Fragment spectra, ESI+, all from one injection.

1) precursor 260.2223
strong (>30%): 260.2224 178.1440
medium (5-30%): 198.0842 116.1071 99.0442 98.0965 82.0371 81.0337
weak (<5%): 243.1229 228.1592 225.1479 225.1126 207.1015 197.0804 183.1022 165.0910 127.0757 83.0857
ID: Likely formula C14H29NO3 ([M+H]+, ion C14H30NO3+). Elutes at 164 s.
Annotated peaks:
81.0337: C5H5O+
83.0857: C6H11+
98.0965: C6H12N+
99.0442: C5H7O2+
116.1071: C6H14NO+
127.0757: C7H11O2+
178.1440: C8H20NO3+
260.2224: precursor

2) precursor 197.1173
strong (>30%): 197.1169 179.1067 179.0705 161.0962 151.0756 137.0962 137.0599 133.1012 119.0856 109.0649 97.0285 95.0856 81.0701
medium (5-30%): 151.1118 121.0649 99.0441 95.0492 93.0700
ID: Level 3: related to the [M+H-H2O]+ ion of 5-(6-Methyl-6-hydroxyheptyl)furan-2(5H)-one, CC(C)(O)CCCCCC1C=CC(=O)O1, with +O -CH2 (+1.9793 Da). Ion formula C11H17O3+. The scaffold is a hypothesis. Elutes at 228 s.
Annotated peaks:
81.0701: C6H9+
93.0700: C7H9+
95.0492: C6H7O+
95.0856: C7H11+
97.0285: C5H5O2+
99.0441: C5H7O2+
109.0649: C7H9O+
119.0856: C9H11+
121.0649: C8H9O+
133.1012: C10H13+
137.0599: C8H9O2+
137.0962: C9H13O+
151.0756: C9H11O2+
151.1118: C10H15O+
161.0962: C11H13O+
179.1067: C11H15O2+
197.1169: precursor

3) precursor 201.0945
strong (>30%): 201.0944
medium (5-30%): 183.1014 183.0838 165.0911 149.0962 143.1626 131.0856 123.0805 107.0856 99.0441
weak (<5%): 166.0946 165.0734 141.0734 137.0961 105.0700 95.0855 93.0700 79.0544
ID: Composition C10H17O2S+; not identified further. Elutes at 242 s.
Annotated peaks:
79.0544: C6H7+
93.0700: C7H9+
95.0855: C7H11+
99.0441: C5H7O2+
105.0700: C8H9+
107.0856: C8H11+
131.0856: C10H11+
137.0961: C9H13O+
141.0734: C8H13S+
149.0962: C10H13O+
165.0734: C10H13S+
165.0911: C10H13O2+
183.0838: C10H15OS+
201.0944: precursor

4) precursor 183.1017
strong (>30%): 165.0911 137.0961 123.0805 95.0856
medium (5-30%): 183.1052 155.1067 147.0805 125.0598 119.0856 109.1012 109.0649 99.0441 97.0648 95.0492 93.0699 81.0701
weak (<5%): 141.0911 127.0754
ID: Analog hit: FA 9:2 | [M+H]+ | delta +27.9949 | +CO. That gives C10H14O3 ([M+H]+). Treat the relationship as a lead only. Elutes at 246 s.
Annotated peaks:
81.0701: C6H9+
93.0699: C7H9+
95.0492: C6H7O+
95.0856: C7H11+
97.0648: C6H9O+
99.0441: C5H7O2+
109.0649: C7H9O+
109.1012: C8H13+
119.0856: C9H11+
125.0598: C7H9O2+
127.0754: C7H11O2+
137.0961: C9H13O+
147.0805: C10H11O+
155.1067: C9H15O2+
165.0911: C10H13O2+

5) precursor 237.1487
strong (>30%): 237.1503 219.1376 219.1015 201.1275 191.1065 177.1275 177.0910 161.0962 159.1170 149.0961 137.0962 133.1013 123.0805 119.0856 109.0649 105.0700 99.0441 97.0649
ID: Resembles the [M+H]+ spectrum of Isopetasol (CC(C)=C1CC2(C)C(=CC1=O)CCC(O)C2C, m/z 235.1693); the precursor differs by +O -CH2. So [M+H]+ of C14H20O3. The scaffold is a hypothesis. Elutes at 261 s.
Annotated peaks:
97.0649: C6H9O+
99.0441: C5H7O2+
105.0700: C8H9+
109.0649: C7H9O+
119.0856: C9H11+
133.1013: C10H13+
137.0962: C9H13O+
149.0961: C10H13O+
159.1170: C12H15+
161.0962: C11H13O+
177.0910: C11H13O2+
177.1275: C12H17O+
191.1065: C12H15O2+
201.1275: C14H17O+
219.1376: C14H19O2+
237.1503: precursor

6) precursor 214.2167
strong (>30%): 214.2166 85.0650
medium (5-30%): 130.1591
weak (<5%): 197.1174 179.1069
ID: Composition C13H28NO+; not identified further. Elutes at 266 s.
Annotated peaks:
85.0650: C5H9O+
130.1591: C8H20N+
214.2166: precursor

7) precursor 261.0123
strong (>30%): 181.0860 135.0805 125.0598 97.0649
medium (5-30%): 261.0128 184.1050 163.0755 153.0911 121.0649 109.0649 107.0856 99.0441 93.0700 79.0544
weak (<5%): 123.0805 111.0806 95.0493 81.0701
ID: Composition C10H14BrO3+; not identified further. Elutes at 304 s.
Annotated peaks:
79.0544: C6H7+
81.0701: C6H9+
93.0700: C7H9+
95.0493: C6H7O+
97.0649: C6H9O+
99.0441: C5H7O2+
107.0856: C8H11+
109.0649: C7H9O+
111.0806: C7H11O+
121.0649: C8H9O+
125.0598: C7H9O2+
135.0805: C9H11O+
153.0911: C9H13O2+
163.0755: C10H11O2+
181.0860: C10H13O3+
261.0128: precursor

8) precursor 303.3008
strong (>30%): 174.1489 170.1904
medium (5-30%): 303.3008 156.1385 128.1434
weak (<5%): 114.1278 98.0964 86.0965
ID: Likely formula C17H38N2O2 ([M+H]+, ion C17H39N2O2+). Elutes at 312 s.
Chance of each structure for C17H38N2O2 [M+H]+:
CCCCN(CCCC)CC(C)N(CC(C)O)CC(C)O: 11%
CCCCN(CCCC)C(C)CN(CC(C)O)CC(C)O: 3%
CCCCN(CCCC)C(CC)N(CC(C)O)CC(C)O (in silico): 3%
CCCCN(CCCC)CCCN(CC(C)O)CC(C)O: 3%
not listed: 80%
Annotated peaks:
128.1434: C8H18N+
156.1385: C9H18NO+
170.1904: C11H24N+
174.1489: C9H20NO2+
303.3008: precursor

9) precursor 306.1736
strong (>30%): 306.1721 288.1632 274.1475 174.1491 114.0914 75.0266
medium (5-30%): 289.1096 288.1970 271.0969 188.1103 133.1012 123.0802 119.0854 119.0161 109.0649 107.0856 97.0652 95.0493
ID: Tentative composition C14H28NO4S+. Elutes at 326 s.
Annotated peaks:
75.0266: C3H7S+
95.0493: C6H7O+
97.0652: C6H9O+
107.0856: C8H11+
109.0649: C7H9O+
114.0914: C6H12NO+
119.0161: C4H7O2S+
119.0854: C9H11+
133.1012: C10H13+
174.1491: C9H20NO2+
188.1103: C9H18NOS+
274.1475: C13H24NO3S+
288.1632: C14H26NO3S+
306.1721: precursor

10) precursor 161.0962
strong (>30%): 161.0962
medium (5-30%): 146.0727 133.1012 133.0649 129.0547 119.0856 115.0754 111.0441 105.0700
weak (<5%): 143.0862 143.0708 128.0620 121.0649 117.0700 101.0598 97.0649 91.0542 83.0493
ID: Composition C11H13O+; not identified further. May be an in-source fragment. Elutes at 344 s.
Annotated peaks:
83.0493: C5H7O+
91.0542: C7H7+
97.0649: C6H9O+
105.0700: C8H9+
117.0700: C9H9+
119.0856: C9H11+
121.0649: C8H9O+
133.0649: C9H9O+
133.1012: C10H13+
143.0862: C11H11+
146.0727: C10H10O+•
161.0962: precursor

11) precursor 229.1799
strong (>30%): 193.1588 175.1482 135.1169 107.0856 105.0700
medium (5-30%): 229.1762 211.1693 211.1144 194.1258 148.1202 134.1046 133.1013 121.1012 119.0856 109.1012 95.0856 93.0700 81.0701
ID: Likely formula C13H24O3 ([M+H]+, ion C13H25O3+). Elutes at 379 s.
Annotated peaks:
81.0701: C6H9+
93.0700: C7H9+
95.0856: C7H11+
105.0700: C8H9+
107.0856: C8H11+
109.1012: C8H13+
119.0856: C9H11+
133.1013: C10H13+
135.1169: C10H15+
175.1482: C13H19+
193.1588: C13H21O+
211.1693: C13H23O2+

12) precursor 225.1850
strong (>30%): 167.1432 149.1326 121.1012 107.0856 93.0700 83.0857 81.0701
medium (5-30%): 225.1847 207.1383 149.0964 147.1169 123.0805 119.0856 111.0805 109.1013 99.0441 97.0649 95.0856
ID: Composition C14H25O2+; not identified further. Elutes at 392 s.
Annotated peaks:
81.0701: C6H9+
83.0857: C6H11+
93.0700: C7H9+
95.0856: C7H11+
97.0649: C6H9O+
99.0441: C5H7O2+
107.0856: C8H11+
109.1013: C8H13+
111.0805: C7H11O+
119.0856: C9H11+
147.1169: C11H15+
149.1326: C11H17+
167.1432: C11H19O+
225.1847: precursor

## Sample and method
Source given for the study: environmental samples
Mass spectrometer: Q Exactive
Study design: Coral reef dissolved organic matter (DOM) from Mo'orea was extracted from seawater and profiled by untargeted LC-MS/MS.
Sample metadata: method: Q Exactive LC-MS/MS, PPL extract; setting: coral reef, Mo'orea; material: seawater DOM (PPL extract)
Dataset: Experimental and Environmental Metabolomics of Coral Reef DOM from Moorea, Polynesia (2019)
